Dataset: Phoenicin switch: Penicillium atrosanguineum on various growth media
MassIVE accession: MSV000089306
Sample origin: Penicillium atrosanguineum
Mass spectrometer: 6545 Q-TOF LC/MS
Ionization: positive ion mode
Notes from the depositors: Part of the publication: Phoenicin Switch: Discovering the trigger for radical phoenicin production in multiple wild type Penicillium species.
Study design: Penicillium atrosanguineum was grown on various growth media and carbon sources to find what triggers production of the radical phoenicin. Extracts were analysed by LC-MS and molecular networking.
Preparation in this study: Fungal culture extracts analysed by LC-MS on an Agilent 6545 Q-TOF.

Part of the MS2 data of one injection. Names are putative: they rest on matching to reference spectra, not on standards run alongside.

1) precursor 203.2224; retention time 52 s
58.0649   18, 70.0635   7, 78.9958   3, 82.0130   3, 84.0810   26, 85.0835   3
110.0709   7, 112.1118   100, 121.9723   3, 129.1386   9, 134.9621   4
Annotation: [M+H]+ of Spermine (C10H26N4); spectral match. NCCCNCCCCNCCCN.
Fragment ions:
  m/z 129.1386 C7H17N2+ (*CCCCNCCCN)
  m/z 84.0810 C5H10N+
  m/z 58.0649 C3H8N+

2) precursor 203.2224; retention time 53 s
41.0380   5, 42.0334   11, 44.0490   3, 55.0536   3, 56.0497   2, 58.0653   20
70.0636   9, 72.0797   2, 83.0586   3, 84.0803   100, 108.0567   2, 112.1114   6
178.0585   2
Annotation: Neutral formula C10H26N4 ([M+H]+); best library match Spermine, SMILES NCCCNCCCCNCCCN.
Fragment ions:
  m/z 84.0803 C5H10N+
  m/z 72.0797 C4H10N+
  m/z 58.0653 C3H8N+
  m/z 56.0497 C3H6N+
  m/z 55.0536 C4H7+
  m/z 42.0334 C2H4N+
  m/z 41.0380 C3H5+

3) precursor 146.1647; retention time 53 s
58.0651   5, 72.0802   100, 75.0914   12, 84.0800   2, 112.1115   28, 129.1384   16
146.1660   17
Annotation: spermidine, C7H19N3, [M+H]+, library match (level 2). SMILES NCCCCNCCCN.
Fragment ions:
  m/z 146.1660 C7H20N3+ precursor
  m/z 129.1384 C7H17N2+
  m/z 75.0914 C3H11N2+
  m/z 72.0802 C4H10N+ (*CCCCN)
  m/z 58.0651 C3H8N+

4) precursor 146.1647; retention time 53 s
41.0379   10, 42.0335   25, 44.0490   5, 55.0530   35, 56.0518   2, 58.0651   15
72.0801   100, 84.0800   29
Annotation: [M+H]+, C7H19N3, NCCCCNCCCN, spermidine [level 2].
Fragment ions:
  m/z 72.0801 C4H10N+ (*CCCCN)
  m/z 58.0651 C3H8N+
  m/z 44.0490 C2H6N+
  m/z 42.0335 C2H4N+
  m/z 41.0379 C3H5+

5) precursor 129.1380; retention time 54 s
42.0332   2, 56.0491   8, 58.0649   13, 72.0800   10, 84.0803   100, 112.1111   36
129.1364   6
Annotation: The ion is C7H17N2+. Likely class: Organonitrogen compounds. May be an in-source fragment. Co-elutes with 3, which gives this ion as a fragment: possibly formed in the source.
Fragment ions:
  m/z 112.1111 C7H14N+
  m/z 84.0803 C5H10N+
  m/z 72.0800 C4H10N+
  m/z 58.0649 C3H8N+
  m/z 56.0491 C3H6N+

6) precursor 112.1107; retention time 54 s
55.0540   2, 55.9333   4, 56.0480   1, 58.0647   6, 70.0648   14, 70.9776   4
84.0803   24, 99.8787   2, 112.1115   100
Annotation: The ion is C7H14N+.
Fragment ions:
  m/z 112.1115 C7H14N+ precursor
  m/z 84.0803 C5H10N+
  m/z 70.0648 C4H8N+
  m/z 58.0647 C3H8N+
  m/z 55.0540 C4H7+

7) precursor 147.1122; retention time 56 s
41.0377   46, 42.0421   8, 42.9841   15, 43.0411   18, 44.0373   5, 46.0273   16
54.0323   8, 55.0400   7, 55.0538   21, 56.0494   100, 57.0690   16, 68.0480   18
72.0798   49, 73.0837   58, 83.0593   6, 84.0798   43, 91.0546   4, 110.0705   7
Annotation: The ion is C6H15N2O2+.
Fragment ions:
  m/z 84.0798 C5H10N+
  m/z 72.0798 C4H10N+
  m/z 57.0690 C4H9+
  m/z 56.0494 C3H6N+
  m/z 55.0538 C4H7+
  m/z 41.0377 C3H5+

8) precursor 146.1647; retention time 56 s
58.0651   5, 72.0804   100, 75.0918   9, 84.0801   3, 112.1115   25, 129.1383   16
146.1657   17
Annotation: C7H19N3, seen as [M+H]+. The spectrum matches spermidine, NCCCCNCCCN (MSI level 2).
Fragment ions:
  m/z 146.1657 C7H20N3+ precursor
  m/z 129.1383 C7H17N2+
  m/z 75.0918 C3H11N2+
  m/z 72.0804 C4H10N+ (*CCCCN)
  m/z 58.0651 C3H8N+

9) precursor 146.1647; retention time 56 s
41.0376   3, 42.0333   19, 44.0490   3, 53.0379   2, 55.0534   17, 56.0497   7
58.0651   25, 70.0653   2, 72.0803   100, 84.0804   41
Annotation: spermidine, C7H19N3, [M+H]+, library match (level 2). SMILES NCCCCNCCCN.
Fragment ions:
  m/z 72.0803 C4H10N+ (*CCCCN)
  m/z 70.0653 C4H8N+
  m/z 58.0651 C3H8N+
  m/z 56.0497 C3H6N+
  m/z 55.0534 C4H7+
  m/z 53.0379 C4H5+
  m/z 44.0490 C2H6N+
  m/z 42.0333 C2H4N+
  m/z 41.0376 C3H5+

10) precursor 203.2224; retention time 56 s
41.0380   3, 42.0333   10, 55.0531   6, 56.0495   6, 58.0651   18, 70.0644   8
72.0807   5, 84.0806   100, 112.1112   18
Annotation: [M+H]+, C10H26N4, C(N)CCNCCCCNCCCN, Spermine [level 2].
Fragment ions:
  m/z 84.0806 C5H10N+
  m/z 72.0807 C4H10N+
  m/z 70.0644 C4H8N+
  m/z 58.0651 C3H8N+
  m/z 56.0495 C3H6N+
  m/z 42.0333 C2H4N+
  m/z 41.0380 C3H5+

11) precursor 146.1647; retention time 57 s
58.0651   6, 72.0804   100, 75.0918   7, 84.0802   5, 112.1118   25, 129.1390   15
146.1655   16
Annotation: Level 2: spermidine | C7H19N3 | [M+H]+ | NCCCCNCCCN.
Fragment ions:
  m/z 146.1655 C7H20N3+ precursor
  m/z 129.1390 C7H17N2+
  m/z 75.0918 C3H11N2+
  m/z 72.0804 C4H10N+ (*CCCCN)
  m/z 58.0651 C3H8N+

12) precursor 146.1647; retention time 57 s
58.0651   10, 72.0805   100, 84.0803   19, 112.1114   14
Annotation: [M+H]+ of C7H19N3: spermidine, NCCCCNCCCN. Likely class: Organonitrogen compounds.
Ranked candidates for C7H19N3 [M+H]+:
  spermidine, NCCCCNCCCN, p=0.94
  none of these, p=0.06
Fragment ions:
  m/z 72.0805 C4H10N+ (*CCCCN)
  m/z 58.0651 C3H8N+

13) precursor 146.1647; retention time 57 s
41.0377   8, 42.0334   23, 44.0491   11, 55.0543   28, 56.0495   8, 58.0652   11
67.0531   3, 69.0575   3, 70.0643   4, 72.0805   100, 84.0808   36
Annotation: C7H19N3, seen as [M+H]+. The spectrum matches spermidine, NCCCCNCCCN (MSI level 2).
Fragment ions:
  m/z 72.0805 C4H10N+ (*CCCCN)
  m/z 70.0643 C4H8N+
  m/z 58.0652 C3H8N+
  m/z 56.0495 C3H6N+
  m/z 55.0543 C4H7+
  m/z 44.0491 C2H6N+
  m/z 42.0334 C2H4N+
  m/z 41.0377 C3H5+

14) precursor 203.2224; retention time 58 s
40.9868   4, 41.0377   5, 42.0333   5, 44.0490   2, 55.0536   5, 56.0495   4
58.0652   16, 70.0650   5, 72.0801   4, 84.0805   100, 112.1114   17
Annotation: Spermine, C10H26N4, [M+H]+, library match (level 2). SMILES NCCCNCCCCNCCCN.
Fragment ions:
  m/z 84.0805 C5H10N+
  m/z 72.0801 C4H10N+
  m/z 70.0650 C4H8N+
  m/z 58.0652 C3H8N+
  m/z 56.0495 C3H6N+
  m/z 55.0536 C4H7+
  m/z 42.0333 C2H4N+
  m/z 41.0377 C3H5+

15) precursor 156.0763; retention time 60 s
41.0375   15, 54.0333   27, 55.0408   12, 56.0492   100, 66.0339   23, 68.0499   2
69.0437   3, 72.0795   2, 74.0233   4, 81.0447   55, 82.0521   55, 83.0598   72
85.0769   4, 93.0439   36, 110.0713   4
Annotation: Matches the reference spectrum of histidine. Formula C6H9N3O2, ion [M+H]+, structure NC(Cc1cnc[nH]1)C(=O)O.
Fragment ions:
  m/z 110.0713 C5H8N3+ histidine immonium
  m/z 93.0439 C5H5N2+
  m/z 83.0598 C4H7N2+ (*Cc1cnc[nH]1)
  m/z 81.0447 C4H5N2+ (*Cc1cnc[nH]1)
  m/z 68.0499 C4H6N+
  m/z 66.0339 C4H4N+
  m/z 56.0492 C3H6N+
  m/z 54.0333 C3H4N+

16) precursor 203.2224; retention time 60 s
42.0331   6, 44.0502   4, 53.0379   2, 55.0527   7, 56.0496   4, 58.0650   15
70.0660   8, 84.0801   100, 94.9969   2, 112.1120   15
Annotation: Level 2: Spermine | C10H26N4 | [M+H]+ | NCCCNCCCCNCCCN.
Fragment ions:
  m/z 84.0801 C5H10N+
  m/z 70.0660 C4H8N+
  m/z 58.0650 C3H8N+
  m/z 56.0496 C3H6N+
  m/z 42.0331 C2H4N+

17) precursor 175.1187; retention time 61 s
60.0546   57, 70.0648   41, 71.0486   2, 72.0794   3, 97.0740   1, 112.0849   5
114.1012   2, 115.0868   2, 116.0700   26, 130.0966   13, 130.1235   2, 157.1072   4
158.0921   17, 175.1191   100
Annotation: [M+H]+ of Arginine (C6H14N4O2); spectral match. N=C(N)NCCCC(N)C(=O)O.
Fragment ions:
  m/z 175.1191 C6H15N4O2+ precursor
  m/z 158.0921 C6H12N3O2+
  m/z 130.0966 C5H12N3O+
  m/z 116.0700 C5H10NO2+ (*CCCC(N)C(=O)O)
  m/z 115.0868 C5H11N2O+
  m/z 70.0648 C4H8N+

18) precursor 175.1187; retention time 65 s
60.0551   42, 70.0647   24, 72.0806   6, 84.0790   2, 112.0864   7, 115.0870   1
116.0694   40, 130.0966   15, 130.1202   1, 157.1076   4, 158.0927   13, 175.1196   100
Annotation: [M+H]+, C6H14N4O2, N=C(N)NCCCC(N)C(=O)O, Arginine [level 2].
Fragment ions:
  m/z 175.1196 C6H15N4O2+ precursor
  m/z 158.0927 C6H12N3O2+
  m/z 157.1076 C6H13N4O+
  m/z 130.0966 C5H12N3O+
  m/z 115.0870 C5H11N2O+
  m/z 112.0864 C5H10N3+
  m/z 72.0806 C4H10N+
  m/z 70.0647 C4H8N+

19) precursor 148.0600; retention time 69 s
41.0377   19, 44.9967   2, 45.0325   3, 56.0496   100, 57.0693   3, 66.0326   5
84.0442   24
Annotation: The ion is C5H10NO4+.
Fragment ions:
  m/z 84.0442 C4H6NO+
  m/z 56.0496 C3H6N+
  m/z 41.0377 C3H5+

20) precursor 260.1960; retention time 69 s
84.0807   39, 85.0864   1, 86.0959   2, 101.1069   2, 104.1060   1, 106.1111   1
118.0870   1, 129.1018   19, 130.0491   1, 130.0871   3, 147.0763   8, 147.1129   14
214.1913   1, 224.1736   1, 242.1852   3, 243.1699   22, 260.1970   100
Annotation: [M+H]+, C12H25N3O3, CC(C)CC(NC(=O)C(N)CCCCN)C(=O)O, H-Lys-Leu-OH [level 2] Ambiguous: Lysyl-Isoleucine (CCC(C)C(NC(=O)C(N)CCCCN)C(=O)O) fits too.
Fragment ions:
  m/z 260.1970 C12H26N3O3+ precursor
  m/z 243.1699 C12H23N2O3+
  m/z 242.1852 C12H24N3O2+
  m/z 147.1129 C6H15N2O2+
  m/z 147.0763 C5H11N2O3+
  m/z 130.0871 C6H12NO2+
  m/z 130.0491 C5H8NO3+
  m/z 129.1018 C6H13N2O+
  m/z 101.1069 C5H13N2+
  m/z 86.0959 C5H12N+
  m/z 84.0807 C5H10N+

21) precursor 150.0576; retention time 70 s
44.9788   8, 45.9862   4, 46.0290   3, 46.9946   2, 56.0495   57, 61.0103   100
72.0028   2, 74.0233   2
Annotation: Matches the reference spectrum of Methionine. Formula C5H11NO2S, ion [M+H]+, structure CSCCC(N)C(=O)O.
Fragment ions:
  m/z 61.0103 C2H5S+
  m/z 56.0495 C3H6N+
  m/z 46.0290 CH4NO+
  m/z 44.9788 CHS+

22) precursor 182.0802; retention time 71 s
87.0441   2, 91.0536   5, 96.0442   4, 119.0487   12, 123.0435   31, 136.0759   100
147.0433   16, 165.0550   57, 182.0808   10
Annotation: Neutral formula C9H11NO3 ([M+H]+); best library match Tyrosine, SMILES NC(Cc1ccc(O)cc1)C(=O)O.
Fragment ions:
  m/z 182.0808 C9H12NO3+ precursor
  m/z 165.0550 C9H9O3+
  m/z 147.0433 C9H7O2+
  m/z 136.0759 C8H10NO+
  m/z 123.0435 C7H7O2+
  m/z 119.0487 C8H7O+
  m/z 91.0536 C7H7+
